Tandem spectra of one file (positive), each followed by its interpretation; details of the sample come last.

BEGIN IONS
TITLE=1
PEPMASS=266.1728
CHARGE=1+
57.0339 57 C3H5O+
87.0444 60 C4H7O2+ (loss of C9H18NNaO)
96.9608 63
105.0335 102 C7H5O+ (loss of C6H20NNaO2)
123.0803 110 C8H11O+ (loss of C5H14NNaO2)
163.0757 129
194.9813 60
207.1359 169 C11H20NaO2+ (loss of C2H5NO)
266.1729 999 precursor
END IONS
Likely formula C13H25NO3 ([M+Na]+, ion C13H25NNaO3+). Class: Fatty Acyls. Another ion of the same compound would help confirm this. (p = 0.92). It comes off at 237 s.

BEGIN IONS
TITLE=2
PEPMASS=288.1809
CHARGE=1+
57.0341 270 C3H5O+
85.0285 327 C4H5O2+
90.9767 270
97.0651 695 C6H9O+ (loss of C8H17NO4)
99.0443 550 C5H7O2+ (loss of C9H19NO3)
111.0806 385 C7H11O+ (loss of C7H15NO4)
113.0600 310 C6H9O2+ (loss of C8H17NO3)
115.0757 501 C6H11O2+ (loss of C8H15NO3)
123.0807 245 C8H11O+ (loss of C6H15NO4)
179.1069 999 C11H15O2+ (loss of C3H11NO3)
END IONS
Likely formula C14H22O5 ([M+NH4]+, ion C14H26NO5+). (p = 0.96). It comes off at 242 s.

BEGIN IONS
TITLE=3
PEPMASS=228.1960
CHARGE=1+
67.0546 259 C5H7+ (loss of C8H19NO2)
69.0703 341 C5H9+ (loss of C8H17NO2)
81.0701 345 C6H9+ (loss of C7H17NO2)
83.0857 506 C6H11+ (loss of C7H15NO2)
95.0856 999 C7H11+ (loss of C6H15NO2)
97.1015 281 C7H13+ (loss of C6H13NO2)
109.1015 622 C8H13+ (loss of C5H13NO2)
119.0858 206 C9H11+ (loss of C4H15NO2)
133.1014 183 C10H13+ (loss of C3H13NO2)
175.1485 517 C13H19+ (loss of 2 H2O + NH3)
END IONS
Composition C13H26NO2+; not identified further. Class: Fatty Acyls. (p = 1.00). It comes off at 255 s.

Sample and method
Source: Homo sapiens
MS platform: Q Exactive
Study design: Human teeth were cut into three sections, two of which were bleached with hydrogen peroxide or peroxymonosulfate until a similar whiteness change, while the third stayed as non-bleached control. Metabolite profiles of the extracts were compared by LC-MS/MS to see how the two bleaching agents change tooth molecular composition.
Treatment: no bleaching (control)
Method: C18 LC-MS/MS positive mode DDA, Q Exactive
Material: tooth crown (enamel and dentin)
Study: phase 3 300 human teeth samples
Keywords: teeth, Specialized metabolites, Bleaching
